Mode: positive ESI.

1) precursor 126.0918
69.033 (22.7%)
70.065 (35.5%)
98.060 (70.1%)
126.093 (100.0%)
The ion is C7H12NO+. Possibly formed in the source. Elutes at 3.3 min. Energy setting: 20.
Peak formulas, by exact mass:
- 126.093 C7H12NO+ precursor
- 98.060 C5H8NO+
- 70.065 C4H8N+
- 69.033 C4H5O+

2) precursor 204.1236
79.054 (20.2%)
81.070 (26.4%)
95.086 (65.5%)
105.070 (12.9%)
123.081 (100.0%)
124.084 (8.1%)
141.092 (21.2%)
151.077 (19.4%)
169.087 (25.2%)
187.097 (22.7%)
The ion is C9H18NO4+. Elutes at 2.5 min. Energy setting: 20.
Peak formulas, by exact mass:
- 187.097 C9H15O4+
- 169.087 C9H13O3+
- 151.077 C9H11O2+
- 141.092 C8H13O2+
- 123.081 C8H11O+
- 105.070 C8H9+
- 95.086 C7H11+
- 81.070 C6H9+
- 79.054 C6H7+

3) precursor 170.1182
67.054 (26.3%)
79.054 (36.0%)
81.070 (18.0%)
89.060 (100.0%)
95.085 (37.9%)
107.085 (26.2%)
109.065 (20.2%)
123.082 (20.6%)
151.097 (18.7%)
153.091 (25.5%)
The ion is C9H16NO2+. Elutes at 3.5 min. Energy setting: 20.
Peak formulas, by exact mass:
- 153.091 C9H13O2+
- 123.082 C8H11O+
- 109.065 C7H9O+
- 107.085 C8H11+
- 95.085 C7H11+
- 81.070 C6H9+
- 79.054 C6H7+
- 67.054 C5H7+

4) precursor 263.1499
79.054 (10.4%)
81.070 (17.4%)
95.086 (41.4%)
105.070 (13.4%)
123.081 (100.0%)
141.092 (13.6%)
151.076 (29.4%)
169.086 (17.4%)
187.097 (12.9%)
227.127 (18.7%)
C12H23O6+; most likely C12H22O6 as [M+H]+. No structure assigned. Elutes at 3.1 min. Energy setting: 20.
Peak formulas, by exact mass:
- 227.127 C12H19O4+
- 187.097 C9H15O4+
- 169.086 C9H13O3+
- 151.076 C9H11O2+
- 141.092 C8H13O2+
- 123.081 C8H11O+
- 105.070 C8H9+
- 95.086 C7H11+
- 81.070 C6H9+
- 79.054 C6H7+

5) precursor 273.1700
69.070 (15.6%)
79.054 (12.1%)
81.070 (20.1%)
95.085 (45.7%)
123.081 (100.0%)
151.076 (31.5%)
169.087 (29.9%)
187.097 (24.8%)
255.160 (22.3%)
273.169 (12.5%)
Ion formula probably C14H25O5+. Elutes at 2.8 min. Energy setting: 20.
Peak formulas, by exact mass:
- 273.169 C14H25O5+ precursor
- 255.160 C14H23O4+
- 187.097 C9H15O4+
- 169.087 C9H13O3+
- 123.081 C8H11O+
- 95.085 C7H11+
- 81.070 C6H9+
- 79.054 C6H7+
- 69.070 C5H9+

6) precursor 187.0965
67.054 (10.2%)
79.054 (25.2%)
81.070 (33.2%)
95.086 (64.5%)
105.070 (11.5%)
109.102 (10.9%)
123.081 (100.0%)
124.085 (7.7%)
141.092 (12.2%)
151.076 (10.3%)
The ion is C9H15O4+. Elutes at 2.6 min. Energy setting: 20.
Peak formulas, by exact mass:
- 151.076 C9H11O2+
- 141.092 C8H13O2+
- 123.081 C8H11O+
- 109.102 C8H13+
- 105.070 C8H9+
- 95.086 C7H11+
- 81.070 C6H9+
- 79.054 C6H7+
- 67.054 C5H7+

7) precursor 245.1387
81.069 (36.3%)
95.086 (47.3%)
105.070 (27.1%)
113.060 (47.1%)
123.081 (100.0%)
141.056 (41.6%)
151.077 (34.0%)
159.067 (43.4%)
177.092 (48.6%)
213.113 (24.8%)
The ion is C12H21O5+. Elutes at 3.1 min. Energy setting: 20.
Peak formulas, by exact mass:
- 213.113 C11H17O4+
- 177.092 C11H13O2+
- 159.067 C7H11O4+
- 151.077 C9H11O2+
- 141.056 C7H9O3+
- 123.081 C8H11O+
- 113.060 C6H9O2+
- 105.070 C8H9+
- 95.086 C7H11+
- 81.069 C6H9+

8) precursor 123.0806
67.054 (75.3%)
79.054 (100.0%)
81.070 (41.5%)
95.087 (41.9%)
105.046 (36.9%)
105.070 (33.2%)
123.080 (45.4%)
The ion is C8H11O+. Elutes at 2.6 min. Energy setting: 20.
Peak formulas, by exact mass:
- 123.080 C8H11O+ precursor
- 105.070 C8H9+
- 95.087 C7H11+
- 81.070 C6H9+
- 79.054 C6H7+
- 67.054 C5H7+

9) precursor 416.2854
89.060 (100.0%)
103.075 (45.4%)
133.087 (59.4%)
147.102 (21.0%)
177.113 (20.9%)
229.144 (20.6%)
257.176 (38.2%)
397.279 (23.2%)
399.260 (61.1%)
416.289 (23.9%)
C18H42NO9+; most likely C18H38O9 as [M+NH4]+. No structure assigned. Likely class: Organooxygen compounds. Elutes at 2.3 min. Energy setting: 20.
Structure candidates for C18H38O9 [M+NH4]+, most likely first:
- COCCOCCOCCOCCOCCOCCOCCOCCOC, p=0.21
- COCCOCCOCCOCCOCCOCCOCCOCCCO, p=0.09
- something else, p=0.70
Peak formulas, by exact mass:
- 416.289 C18H42NO9+ precursor
- 399.260 C18H39O9+
- 177.113 C8H17O4+
- 147.102 C7H15O3+
- 133.087 C6H13O3+
- 103.075 C5H11O2+
- 89.060 C4H9O2+

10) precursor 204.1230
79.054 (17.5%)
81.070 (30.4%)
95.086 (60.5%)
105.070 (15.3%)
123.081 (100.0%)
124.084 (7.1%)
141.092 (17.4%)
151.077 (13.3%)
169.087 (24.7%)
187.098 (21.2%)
The ion is C9H18NO4+. Elutes at 2.6 min. Energy setting: 20.
Peak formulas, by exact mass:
- 187.098 C9H15O4+
- 169.087 C9H13O3+
- 151.077 C9H11O2+
- 141.092 C8H13O2+
- 123.081 C8H11O+
- 105.070 C8H9+
- 95.086 C7H11+
- 81.070 C6H9+
- 79.054 C6H7+

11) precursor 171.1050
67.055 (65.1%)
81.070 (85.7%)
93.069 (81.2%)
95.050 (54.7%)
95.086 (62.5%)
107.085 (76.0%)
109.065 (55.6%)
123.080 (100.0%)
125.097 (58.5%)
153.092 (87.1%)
No annotation. Elutes at 3.5 min. Energy setting: 20.

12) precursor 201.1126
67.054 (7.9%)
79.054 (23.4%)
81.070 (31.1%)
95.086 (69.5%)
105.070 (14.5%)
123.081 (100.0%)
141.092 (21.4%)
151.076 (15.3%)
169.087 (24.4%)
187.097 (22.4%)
The ion is C10H17O4+. Elutes at 2.6 min. Energy setting: 20.
Peak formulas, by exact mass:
- 187.097 C9H15O4+
- 169.087 C9H13O3+
- 151.076 C9H11O2+
- 141.092 C8H13O2+
- 123.081 C8H11O+
- 105.070 C8H9+
- 95.086 C7H11+
- 81.070 C6H9+
- 79.054 C6H7+
- 67.054 C5H7+

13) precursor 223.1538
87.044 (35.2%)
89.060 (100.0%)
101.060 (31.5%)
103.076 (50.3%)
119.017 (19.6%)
C10H23O5+; most likely C10H22O5 as [M+H]+. No structure assigned. Elutes at 2.4 min. Energy setting: 20.
Structure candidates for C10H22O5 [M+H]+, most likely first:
- Tetraglyme, COCCOCCOCCOCCOC, p=0.13
- something else, p=0.87
Peak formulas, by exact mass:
- 103.076 C5H11O2+
- 101.060 C5H9O2+
- 89.060 C4H9O2+
- 87.044 C4H7O2+

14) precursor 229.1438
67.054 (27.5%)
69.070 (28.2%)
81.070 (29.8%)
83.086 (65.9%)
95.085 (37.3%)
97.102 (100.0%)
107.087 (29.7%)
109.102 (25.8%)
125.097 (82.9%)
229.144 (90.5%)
The ion is C12H21O4+. Elutes at 2.3 min. Energy setting: 20.
Structure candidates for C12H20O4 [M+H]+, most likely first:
- 2-methyl-1,4-dioxacyclotridecane-5,13-dione, CC1COC(=O)CCCCCCCC(=O)O1, p=0.11
- 1,5-dioxacyclotetradecane-6,14-dione, O=C1CCCCCCCC(=O)OCCCO1, p=0.11
- something else, p=0.78
Peak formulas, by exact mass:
- 229.144 C12H21O4+ precursor
- 125.097 C8H13O+
- 109.102 C8H13+
- 107.087 C8H11+
- 97.102 C7H13+
- 95.085 C7H11+
- 83.086 C6H11+
- 81.070 C6H9+
- 69.070 C5H9+
- 67.054 C5H7+

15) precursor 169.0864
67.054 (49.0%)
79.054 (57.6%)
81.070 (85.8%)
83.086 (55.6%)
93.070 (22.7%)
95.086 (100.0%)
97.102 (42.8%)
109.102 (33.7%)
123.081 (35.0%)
C9H13O3+; most likely C9H12O3 as [M+H]+. No structure assigned. Elutes at 2.6 min. Energy setting: 20.
Peak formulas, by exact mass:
- 123.081 C8H11O+
- 97.102 C7H13+
- 95.086 C7H11+
- 93.070 C7H9+
- 83.086 C6H11+
- 81.070 C6H9+
- 79.054 C6H7+
- 67.054 C5H7+

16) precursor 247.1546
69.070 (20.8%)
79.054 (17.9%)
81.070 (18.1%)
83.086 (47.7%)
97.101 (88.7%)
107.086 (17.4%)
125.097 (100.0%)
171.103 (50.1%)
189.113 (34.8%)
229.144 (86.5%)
C12H23O5+; most likely C12H22O5 as [M+H]+. No structure assigned. Likely class: Hydroxy acids and derivatives. Elutes at 2.3 min. Energy setting: 20.
Structure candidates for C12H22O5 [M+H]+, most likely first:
- 9-(3-hydroxypropoxy)-9-oxononanoic acid, O=C(O)CCCCCCCC(=O)OCCCO, p=0.49
- 9-(2-hydroxypropoxy)-9-oxononanoic acid, CC(O)COC(=O)CCCCCCCC(=O)O, p=0.15
- 9-(1-hydroxypropan-2-yloxy)-9-oxononanoic acid, CC(CO)OC(=O)CCCCCCCC(=O)O, p=0.04
- something else, p=0.32
Peak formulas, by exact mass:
- 229.144 C12H21O4+
- 189.113 C9H17O4+
- 171.103 C9H15O3+
- 125.097 C8H13O+
- 107.086 C8H11+
- 97.101 C7H13+
- 83.086 C6H11+
- 81.070 C6H9+
- 79.054 C6H7+
- 69.070 C5H9+

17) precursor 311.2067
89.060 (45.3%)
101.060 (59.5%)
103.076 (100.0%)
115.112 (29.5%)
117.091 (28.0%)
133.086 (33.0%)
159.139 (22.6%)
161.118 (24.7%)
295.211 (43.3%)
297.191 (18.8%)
C14H31O7+; most likely C14H30O7 as [M+H]+. No structure assigned. Likely class: Organooxygen compounds. Elutes at 2.4 min. Energy setting: 20.
Structure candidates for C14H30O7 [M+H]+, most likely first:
- COCCOCCOCCOCCOCCOCCOC, p=0.24
- COCCOCCOCCCOCCOCCOCCO (in silico), p=0.05
- COCCOCCOCCOCCCOCCOCCO, p=0.04
- CCOCCOCCOCCOCCOCCOCCO, p=0.03
- something else, p=0.64
Peak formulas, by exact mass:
- 297.191 C13H29O7+
- 161.118 C8H17O3+
- 159.139 C9H19O2+
- 133.086 C6H13O3+
- 117.091 C6H13O2+
- 115.112 C7H15O+
- 103.076 C5H11O2+
- 101.060 C5H9O2+
- 89.060 C4H9O2+

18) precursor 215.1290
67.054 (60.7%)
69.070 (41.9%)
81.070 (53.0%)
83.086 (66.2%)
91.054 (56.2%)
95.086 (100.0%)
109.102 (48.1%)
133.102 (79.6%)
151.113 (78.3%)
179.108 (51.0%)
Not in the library, but it fragments like Dodecanedioic acid (O=C(O)CCCCCCCCCCC(=O)O) offset by -16.0313 = -CH4. So [M+H]+ of C11H18O4. The formula is firmer than the structure. Elutes at 2.4 min. Energy setting: 20.
Peak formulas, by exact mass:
- 179.108 C11H15O2+
- 151.113 C10H15O+
- 133.102 C10H13+
- 109.102 C8H13+
- 95.086 C7H11+
- 91.054 C7H7+
- 83.086 C6H11+
- 81.070 C6H9+
- 69.070 C5H9+
- 67.054 C5H7+

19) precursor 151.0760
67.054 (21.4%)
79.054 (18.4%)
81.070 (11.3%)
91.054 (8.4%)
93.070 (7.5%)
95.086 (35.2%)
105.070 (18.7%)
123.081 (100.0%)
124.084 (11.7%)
The ion is C9H11O2+. Elutes at 2.8 min. Energy setting: 20.
Peak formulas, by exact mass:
- 123.081 C8H11O+
- 105.070 C8H9+
- 95.086 C7H11+
- 93.070 C7H9+
- 91.054 C7H7+
- 81.070 C6H9+
- 79.054 C6H7+
- 67.054 C5H7+

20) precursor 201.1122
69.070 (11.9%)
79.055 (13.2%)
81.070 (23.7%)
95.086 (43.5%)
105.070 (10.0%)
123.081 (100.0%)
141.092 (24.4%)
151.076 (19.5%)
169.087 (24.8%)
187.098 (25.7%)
The ion is C10H17O4+. Elutes at 2.6 min. Energy setting: 20.
Peak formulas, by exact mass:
- 187.098 C9H15O4+
- 169.087 C9H13O3+
- 151.076 C9H11O2+
- 141.092 C8H13O2+
- 123.081 C8H11O+
- 105.070 C8H9+
- 95.086 C7H11+
- 81.070 C6H9+
- 79.055 C6H7+
- 69.070 C5H9+

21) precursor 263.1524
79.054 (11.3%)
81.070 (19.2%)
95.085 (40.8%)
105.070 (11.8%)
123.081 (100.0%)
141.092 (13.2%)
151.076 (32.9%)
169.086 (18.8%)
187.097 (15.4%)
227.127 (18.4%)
C12H23O6+; most likely C12H22O6 as [M+H]+. No structure assigned. Elutes at 3.6 min. Energy setting: 20.
Peak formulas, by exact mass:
- 227.127 C12H19O4+
- 187.097 C9H15O4+
- 169.086 C9H13O3+
- 151.076 C9H11O2+
- 141.092 C8H13O2+
- 123.081 C8H11O+
- 105.070 C8H9+
- 95.085 C7H11+
- 81.070 C6H9+
- 79.054 C6H7+

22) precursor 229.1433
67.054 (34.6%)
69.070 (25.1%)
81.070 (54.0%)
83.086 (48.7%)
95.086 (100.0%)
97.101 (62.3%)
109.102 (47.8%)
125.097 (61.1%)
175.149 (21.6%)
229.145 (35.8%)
The ion is C12H21O4+. Elutes at 2.3 min. Energy setting: 20.
Structure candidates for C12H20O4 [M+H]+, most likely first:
- 2-methyl-1,4-dioxacyclotridecane-5,13-dione, CC1COC(=O)CCCCCCCC(=O)O1, p=0.11
- 1,5-dioxacyclotetradecane-6,14-dione, O=C1CCCCCCCC(=O)OCCCO1, p=0.11
- something else, p=0.78
Peak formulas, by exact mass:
- 229.145 C12H21O4+ precursor
- 125.097 C8H13O+
- 109.102 C8H13+
- 97.101 C7H13+
- 95.086 C7H11+
- 83.086 C6H11+
- 81.070 C6H9+
- 69.070 C5H9+
- 67.054 C5H7+

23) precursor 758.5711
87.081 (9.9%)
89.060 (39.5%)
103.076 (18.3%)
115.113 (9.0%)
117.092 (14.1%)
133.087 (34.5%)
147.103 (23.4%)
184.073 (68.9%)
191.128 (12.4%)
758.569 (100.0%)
[M+H]+ of PC 34:2, C42H80NO8P (rule-based lipid annotation). Elutes at 3.8 min. Energy setting: 20.
Peak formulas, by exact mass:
- 758.569 C42H81NO8P+ precursor
- 191.128 C9H19O4+
- 184.073 C5H15NO4P+
- 147.103 C7H15O3+
- 117.092 C6H13O2+
- 115.113 C7H15O+
- 103.076 C5H11O2+
- 87.081 C5H11O+

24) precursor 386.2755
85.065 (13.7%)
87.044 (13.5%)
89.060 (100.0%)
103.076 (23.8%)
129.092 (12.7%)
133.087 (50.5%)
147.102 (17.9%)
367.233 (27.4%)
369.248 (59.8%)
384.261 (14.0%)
C17H40NO8+; most likely C17H36O8 as [M+NH4]+. No structure assigned. Likely class: Organooxygen compounds. Elutes at 2.2 min. Energy setting: 20.
Peak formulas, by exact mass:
- 369.248 C17H37O8+
- 147.102 C7H15O3+
- 133.087 C6H13O3+
- 129.092 C7H13O2+
- 103.076 C5H11O2+
- 89.060 C4H9O2+
- 87.044 C4H7O2+
- 85.065 C5H9O+

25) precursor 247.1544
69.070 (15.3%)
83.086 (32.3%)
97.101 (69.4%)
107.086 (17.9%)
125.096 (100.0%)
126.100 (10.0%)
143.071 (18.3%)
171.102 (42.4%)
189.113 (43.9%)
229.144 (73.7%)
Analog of Azelaic acid (O=C(O)CCCCCCCC(=O)O); mass difference +58.0419, +C3H6O. Likely C12H22O5, observed as [M+H]+. The link is tentative. Elutes at 2.3 min. Energy setting: 20.
Peak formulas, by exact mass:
- 229.144 C12H21O4+
- 189.113 C9H17O4+
- 171.102 C9H15O3+
- 143.071 C7H11O3+
- 125.096 C8H13O+
- 107.086 C8H11+
- 97.101 C7H13+
- 83.086 C6H11+
- 69.070 C5H9+

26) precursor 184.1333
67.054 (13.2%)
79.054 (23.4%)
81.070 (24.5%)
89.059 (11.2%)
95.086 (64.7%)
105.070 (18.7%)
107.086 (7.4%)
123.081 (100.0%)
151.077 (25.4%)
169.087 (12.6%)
The ion is C10H18NO2+. Elutes at 3.0 min. Energy setting: 20.
Peak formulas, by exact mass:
- 123.081 C8H11O+
- 107.086 C8H11+
- 105.070 C8H9+
- 95.086 C7H11+
- 81.070 C6H9+
- 79.054 C6H7+
- 67.054 C5H7+

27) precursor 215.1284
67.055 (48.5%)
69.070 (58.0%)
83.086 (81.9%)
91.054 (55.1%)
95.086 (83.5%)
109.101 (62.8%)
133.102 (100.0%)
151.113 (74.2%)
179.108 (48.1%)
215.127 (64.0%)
C11H19O4+; most likely C11H18O4 as [M+H]+. No structure assigned. Elutes at 2.4 min. Energy setting: 20.
Peak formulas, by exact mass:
- 215.127 C11H19O4+ precursor
- 179.108 C11H15O2+
- 151.113 C10H15O+
- 133.102 C10H13+
- 109.101 C8H13+
- 95.086 C7H11+
- 91.054 C7H7+
- 83.086 C6H11+
- 69.070 C5H9+
- 67.055 C5H7+

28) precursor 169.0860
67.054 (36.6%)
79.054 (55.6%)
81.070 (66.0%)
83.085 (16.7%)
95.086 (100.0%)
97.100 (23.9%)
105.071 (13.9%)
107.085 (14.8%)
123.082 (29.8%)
The ion is C9H13O3+. Elutes at 2.6 min. Energy setting: 20.
Peak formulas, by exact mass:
- 123.082 C8H11O+
- 107.085 C8H11+
- 105.071 C8H9+
- 97.100 C7H13+
- 95.086 C7H11+
- 83.085 C6H11+
- 81.070 C6H9+
- 79.054 C6H7+
- 67.054 C5H7+

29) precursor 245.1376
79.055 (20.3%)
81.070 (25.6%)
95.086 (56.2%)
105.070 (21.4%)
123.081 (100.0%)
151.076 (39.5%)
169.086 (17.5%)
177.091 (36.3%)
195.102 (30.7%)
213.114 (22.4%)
The ion is C12H21O5+. Elutes at 3.8 min. Energy setting: 20.
Peak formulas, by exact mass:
- 213.114 C11H17O4+
- 195.102 C11H15O3+
- 177.091 C11H13O2+
- 169.086 C9H13O3+
- 151.076 C9H11O2+
- 123.081 C8H11O+
- 105.070 C8H9+
- 95.086 C7H11+
- 81.070 C6H9+
- 79.055 C6H7+

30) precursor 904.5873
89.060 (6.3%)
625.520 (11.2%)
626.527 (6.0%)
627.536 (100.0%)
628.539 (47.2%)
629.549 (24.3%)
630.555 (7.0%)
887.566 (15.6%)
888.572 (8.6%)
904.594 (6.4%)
The ion is C47H87NO13P+. Likely class: Glycerophospholipids. Elutes at 2.4 min. Energy setting: 20.
Peak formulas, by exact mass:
- 904.594 C47H87NO13P+ precursor
- 887.566 C47H84O13P+
- 627.536 C41H71O4+

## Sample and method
Sample origin: Homo sapiens
Acquired on: Bruker Impact II QqTOF
Preparation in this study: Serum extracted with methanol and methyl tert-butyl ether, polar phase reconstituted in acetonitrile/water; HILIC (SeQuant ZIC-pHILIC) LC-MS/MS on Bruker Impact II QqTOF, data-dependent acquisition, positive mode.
Run details: clinical group: compensated NAFLD-related cirrhosis; method: HILIC; SeQuant ZIC-pHILIC Column; Bruker Impact II QqTOF; material: serum; chromatography: HILIC; SeQuant ZIC-pHILIC Column
Dataset: Cirrhosis-related metabolomics study
Accession: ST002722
